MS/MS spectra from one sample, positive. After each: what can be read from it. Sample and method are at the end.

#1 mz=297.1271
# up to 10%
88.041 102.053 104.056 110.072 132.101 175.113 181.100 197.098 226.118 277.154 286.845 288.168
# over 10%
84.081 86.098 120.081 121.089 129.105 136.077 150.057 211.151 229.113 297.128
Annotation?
Ion C14H21N2O3S+, likely [M+H]+ of C14H20N2O3S; structure open. Confidence 0.92. Elutes at 2.4 min.
Peak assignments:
- 84.081 C5H10N+
- 86.098 C5H12N+
- 120.081 C8H10N+ (C6H11NO3S lost)
- 121.089 C8H11N+•
- 136.077 C8H10NO+ (C6H11NO2S lost)
- 181.100 C6H17N2O2S+ (C8H4O lost)
- 297.128 precursor
Ranked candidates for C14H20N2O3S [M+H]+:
- H-Phe-Met-OH, CSCCC(NC(=O)C(N)Cc1ccccc1)C(=O)O (0.14)
- CSCCC(NC(=O)C(C)c1ccc(N)cc1)C(=O)O (in silico) (0.03)
- not listed (0.83)

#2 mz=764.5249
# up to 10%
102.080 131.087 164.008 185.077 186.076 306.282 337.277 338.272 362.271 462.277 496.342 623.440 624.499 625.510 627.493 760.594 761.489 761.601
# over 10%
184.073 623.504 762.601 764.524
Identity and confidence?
The ion is C43H75NO8P+. Confidence 0.99. Elutes at 12.5 min.
Peak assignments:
- 184.073 C9H12O4+•
- 623.504 C41H67O4+ (C2H8NO4P lost)
- 764.524 precursor

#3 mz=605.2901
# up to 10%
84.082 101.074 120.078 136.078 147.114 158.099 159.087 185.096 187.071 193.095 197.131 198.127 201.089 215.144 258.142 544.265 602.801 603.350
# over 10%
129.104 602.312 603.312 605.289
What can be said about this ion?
No confident match or formula. Elutes at 2.2 min.

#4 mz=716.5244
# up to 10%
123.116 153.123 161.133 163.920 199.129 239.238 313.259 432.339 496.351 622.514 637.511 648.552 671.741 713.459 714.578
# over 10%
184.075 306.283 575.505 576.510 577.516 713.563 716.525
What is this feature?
The ion is C39H75NO8P+. Class: Glycerophospholipids. Confidence 1.00. Elutes at 13.7 min.
Peak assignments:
- 123.116 C9H15+
- 161.133 C12H17+
- 184.075 C12H10NO+
- 239.238 C16H31O+
- 575.505 C37H67O4+ (C2H8NO4P lost)
- 576.510 C33H71NO4P+ (C6H4O4 lost)
- 716.525 precursor

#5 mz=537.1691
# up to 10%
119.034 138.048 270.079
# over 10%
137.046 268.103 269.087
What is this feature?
The ion is C20H25N8O10+. Confidence 0.91. Elutes at 1.1 min.
Peak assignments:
- 268.103 C9H18NO8+
Ranked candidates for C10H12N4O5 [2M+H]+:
- Inosine, O=c1nc[nH]c2c1ncn2C1OC(CO)C(O)C1O (0.30)
- not listed (0.70)

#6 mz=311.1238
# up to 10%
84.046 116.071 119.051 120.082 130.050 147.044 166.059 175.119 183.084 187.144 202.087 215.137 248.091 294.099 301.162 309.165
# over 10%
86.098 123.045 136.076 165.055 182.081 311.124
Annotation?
Formula C14H18N2O6, ion [M+H]+. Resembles Glutamyltyrosine (NC(CCC(O)=NC(Cc1ccc(O)cc1)C(=O)O)C(=O)O) but not peak for peak; possibly an isomer. Elutes at 1.7 min.
Peak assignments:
- 130.050 C5H8NO3+ (C9H11NO3 lost)
- 136.076 C8H10NO+ (C6H9NO5 lost)
- 147.044 C9H7O2+ (C5H12N2O4 lost)
- 165.055 C9H9O3+ (C5H10N2O3 lost)
- 182.081 C9H12NO3+ (C5H7NO3 lost)
- 202.087 C12H12NO2+ (C2H7NO4 lost)
- 248.091 C13H14NO4+ (CH5NO2 lost)
- 294.099 C14H16NO6+ (NH3 lost)
- 311.124 precursor

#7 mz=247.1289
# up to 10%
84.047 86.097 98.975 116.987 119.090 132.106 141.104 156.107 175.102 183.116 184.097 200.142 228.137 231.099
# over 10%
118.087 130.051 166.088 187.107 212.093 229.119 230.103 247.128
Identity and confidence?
Ion C10H19N2O5+, likely [M+H]+ of C10H18N2O5; structure open. Confidence 0.97. Elutes at 1.2 min.
Peak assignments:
- 86.097 C5H12N+ (C5H7NO5 lost)
- 118.087 C5H12NO2+ (C5H7NO3 lost)
- 130.051 C5H8NO3+ (C5H11NO2 lost)
- 184.097 C9H14NO3+ (CH5NO2 lost)
- 212.093 C10H14NO4+ (H2O + NH3 lost)
- 229.119 C10H17N2O4+ (H2O lost)
- 230.103 C10H16NO5+ (NH3 lost)
- 231.099 C9H15N2O5+ (CH4 lost)
- 247.128 precursor
Ranked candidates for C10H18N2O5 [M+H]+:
- gamma-glutamylvaline, CC(C)C(NC(=O)CCC(N)C(=O)O)C(=O)O (0.15)
- not listed (0.85)

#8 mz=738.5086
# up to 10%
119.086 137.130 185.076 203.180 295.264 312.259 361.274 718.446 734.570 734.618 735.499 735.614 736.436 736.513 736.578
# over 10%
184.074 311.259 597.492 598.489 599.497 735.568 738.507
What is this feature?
The ion is C41H73NO8P+. Confidence 1.00. Elutes at 12.3 min.
Peak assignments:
- 119.086 C9H11+
- 184.074 C5H15NO4P+
- 203.180 C15H23+
- 295.264 C19H35O2+
- 311.259 C19H35O3+
- 361.274 C23H37O3+
- 597.492 C39H65O4+ (C2H8NO4P lost)
- 738.507 precursor

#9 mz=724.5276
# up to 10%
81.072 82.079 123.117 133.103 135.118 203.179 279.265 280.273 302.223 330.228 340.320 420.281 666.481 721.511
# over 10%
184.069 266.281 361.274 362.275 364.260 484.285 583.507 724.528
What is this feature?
The ion is C41H75NO7P+. Confidence 0.99. Elutes at 13.7 min.
Peak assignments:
- 123.117 C9H15+
- 135.118 C10H15+
- 203.179 C15H23+
- 361.274 C23H37O3+
- 484.285 C25H43NO6P+
- 583.507 C39H67O3+ (C2H8NO4P lost)
- 724.528 precursor

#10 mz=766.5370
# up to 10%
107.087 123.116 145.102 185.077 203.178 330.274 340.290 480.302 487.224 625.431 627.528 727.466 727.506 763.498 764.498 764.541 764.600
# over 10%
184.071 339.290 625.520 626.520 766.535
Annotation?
Level 4: C43H77NO8P+. Elutes at 13.3 min.
Peak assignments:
- 339.290 C21H39O3+
- 625.520 C41H69O4+ (C2H8NO4P lost)
- 766.535 precursor

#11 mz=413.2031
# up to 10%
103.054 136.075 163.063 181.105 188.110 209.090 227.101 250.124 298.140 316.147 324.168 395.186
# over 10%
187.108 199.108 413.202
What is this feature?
Ion C18H29N4O7+, likely [M+H]+ of C18H28N4O7; structure open. Confidence 0.95. Elutes at 1.6 min.
Peak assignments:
- 187.108 C8H15N2O3+
- 199.108 C9H15N2O3+
- 413.202 precursor
Ranked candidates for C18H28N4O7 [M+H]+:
- CC(NC(=O)C1CCCN1C(=O)C(CCC(=O)O)NC(=O)C1CCCN1)C(=O)O (in silico) (0.20)
- not listed (0.80)

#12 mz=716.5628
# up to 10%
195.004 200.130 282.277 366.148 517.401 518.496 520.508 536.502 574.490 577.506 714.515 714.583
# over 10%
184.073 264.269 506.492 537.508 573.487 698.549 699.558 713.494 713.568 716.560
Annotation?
[M+H]+ of PC O-32:2, C40H78NO7P (rule-based lipid annotation). Only the total of carbons and double bonds is known. Elutes at 12.4 min.
Peak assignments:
- 184.073 C5H15NO4P+
- 264.269 C18H34N+
- 506.492 C33H64NO2+
- 517.401 C29H58O5P+ (C11H21NO2 lost)
- 518.496 C34H64NO2+ (C6H15O5P lost)
- 520.508 C34H66NO2+ (C6H13O5P lost)
- 573.487 C37H65O4+ (C3H14NO3P lost)
- 698.549 C40H77NO6P+ (H2O lost)
- 716.560 precursor

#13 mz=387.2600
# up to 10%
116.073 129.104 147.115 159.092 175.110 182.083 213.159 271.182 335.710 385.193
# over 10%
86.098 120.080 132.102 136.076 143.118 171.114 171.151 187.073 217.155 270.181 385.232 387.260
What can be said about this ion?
Ion C18H35N4O5+, likely [M+H]+ of C18H34N4O5; structure open. Confidence 0.96. Elutes at 2.4 min.
Peak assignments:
- 120.080 C8H10N+
- 132.102 C6H14NO2+
- 136.076 C8H10NO+
- 143.118 C7H15N2O+
- 159.092 C10H11N2+
- 171.114 C8H15N2O2+
- 171.151 C9H19N2O+
- 187.073 C7H11N2O4+
- 217.155 C10H21N2O3+ (C8H14N2O2 lost)
- 270.181 C13H24N3O3+ (C5H11NO2 lost)
- 387.260 precursor

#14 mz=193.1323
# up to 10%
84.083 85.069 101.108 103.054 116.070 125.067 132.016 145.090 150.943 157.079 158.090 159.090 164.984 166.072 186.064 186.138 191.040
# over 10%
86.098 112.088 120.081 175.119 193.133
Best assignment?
Unassigned. Elutes at 1.7 min.

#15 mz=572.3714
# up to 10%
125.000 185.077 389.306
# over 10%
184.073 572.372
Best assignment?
Lipid LPC 22:4 (C30H54NO7P, [M+H]+), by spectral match. Elutes at 7.9 min.
Peak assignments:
- 125.000 C2H6O4P+
- 184.073 C5H15NO4P+
- 389.306 C25H41O3+ (C5H14NO4P lost)
- 572.372 precursor

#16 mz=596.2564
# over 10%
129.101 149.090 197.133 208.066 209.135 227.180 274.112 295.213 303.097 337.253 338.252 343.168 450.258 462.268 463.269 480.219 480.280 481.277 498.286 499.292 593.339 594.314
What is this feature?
The ion is C26H46NO10S2+. Confidence 0.91. Elutes at 4.5 min.
Peak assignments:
- 197.133 C15H17+
- 227.180 C17H23+
- 274.112 C12H20NO4S+
- 295.213 C14H31O6+
- 303.097 C13H21NO3S2+•
- 337.253 C24H33O+
- 338.252 C20H36NOS+
- 480.219 C25H36O7S+•
- 480.280 C22H42NO10+ (C4H4S2 lost)
Ranked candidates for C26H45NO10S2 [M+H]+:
- 3-Sulfocholyltaurine, CC(CCC(=O)NCCS(=O)(=O)O)C1CCC2C3C(O)CC4CC(OS(=O)(=O)O)CCC4(C)C3CC(O)C12C (0.10)
- CC(CCC(=O)NCCS(=O)(=O)O)C1CCC2C3C(OS(=O)(=O)O)CC4CC(O)CCC4(C)C3CC(O)C12C (0.04)
- CC(CCC(=O)NCCS(=O)(=O)O)C1CCC2C3C(OS(=O)(=O)O)C(O)C4CC(O)CCC4(C)C3CCC12C (0.04)
- not listed (0.82)

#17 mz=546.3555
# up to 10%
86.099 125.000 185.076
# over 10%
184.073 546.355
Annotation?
The ion is C28H53NO7P+. Confidence 0.99. Elutes at 7.5 min.
Peak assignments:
- 125.000 C2H6O4P+
- 184.073 C5H15NO4P+
- 546.355 precursor

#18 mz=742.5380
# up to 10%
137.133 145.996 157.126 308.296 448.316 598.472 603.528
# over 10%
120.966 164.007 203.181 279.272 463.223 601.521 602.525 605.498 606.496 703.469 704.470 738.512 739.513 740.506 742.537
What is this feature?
Level 3: PE 36:3 | C41H76NO8P | [M+H]+. Elutes at 13.8 min.
Peak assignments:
- 137.133 C10H17+
- 203.181 C15H23+
- 308.296 C20H38NO+
- 601.521 C39H69O4+ (C2H8NO4P lost)
- 742.537 precursor

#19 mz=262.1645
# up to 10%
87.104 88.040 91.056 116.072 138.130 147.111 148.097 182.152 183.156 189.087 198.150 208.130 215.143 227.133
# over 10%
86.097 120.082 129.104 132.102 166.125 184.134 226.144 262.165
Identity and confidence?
Ion C12H24NO5+, likely [M+H]+ of C12H23NO5; structure open. Confidence 0.93. Elutes at 2.3 min.
Peak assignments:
- 86.097 C5H12N+ (C7H12O5 lost)
- 88.040 C3H6NO2+ (C9H18O3 lost)
- 116.072 C5H10NO2+ (C7H14O3 lost)
- 120.082 C8H10N+ (C4H14O5 lost)
- 132.102 C6H14NO2+ (C6H10O3 lost)
- 148.097 C6H14NO3+ (C6H10O2 lost)
- 184.134 C10H18NO2+ (C2H6O3 lost)
- 198.150 C11H20NO2+ (CH2O2 + H2O lost)
- 226.144 C12H20NO3+ (2 H2O lost)
- 262.165 precursor

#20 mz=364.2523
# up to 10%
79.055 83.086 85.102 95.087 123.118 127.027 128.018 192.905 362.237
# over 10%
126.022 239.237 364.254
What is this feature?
Tentative: Tau-C16:0 (C18H37NO4S, [M+H]+), C(CCCCCCCCCCCCCC)C(=O)NCCS(=O)(=O)O, or a close isomer. The spectrum does not place double bonds or branches. Elutes at 8.1 min.
Peak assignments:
- 83.086 C6H11+
- 85.102 C6H13+
- 123.118 C9H15+
- 126.022 C2H8NO3S+
- 128.018 C5H6NOS+
- 239.237 C16H31O+ (C2H7NO3S lost)
- 364.254 precursor

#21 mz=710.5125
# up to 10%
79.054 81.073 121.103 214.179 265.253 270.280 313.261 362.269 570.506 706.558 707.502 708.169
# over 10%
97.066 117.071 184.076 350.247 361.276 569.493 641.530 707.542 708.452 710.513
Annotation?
The ion is C40H73NO7P+. Confidence 0.99. Elutes at 13.0 min.
Peak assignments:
- 79.054 C6H7+
- 117.071 C9H9+
- 184.076 C12H10NO+
- 265.253 C18H33O+
- 270.280 C17H36NO+
- 361.276 C23H37O3+
- 362.269 C22H36NO3+
- 569.493 C38H65O3+ (C2H8NO4P lost)
- 710.513 precursor

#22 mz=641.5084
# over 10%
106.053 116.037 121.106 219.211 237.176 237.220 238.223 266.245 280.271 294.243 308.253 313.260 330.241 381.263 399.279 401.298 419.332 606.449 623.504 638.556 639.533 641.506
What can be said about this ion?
No annotation. Elutes at 13.0 min.

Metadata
Organism: Mus musculus
Acquired on: maXis
Preparation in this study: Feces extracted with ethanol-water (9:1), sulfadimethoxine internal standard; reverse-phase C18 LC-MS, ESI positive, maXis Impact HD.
Time: 11 months
Method: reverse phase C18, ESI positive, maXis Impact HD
Treatment: high-fat diet
Material: feces
Extract: ethanol-water (9:1)
Health: NASH, obesity, HCC
Strain: C57Bl/6
Antibiotics: none
Genotype: wild type
Project: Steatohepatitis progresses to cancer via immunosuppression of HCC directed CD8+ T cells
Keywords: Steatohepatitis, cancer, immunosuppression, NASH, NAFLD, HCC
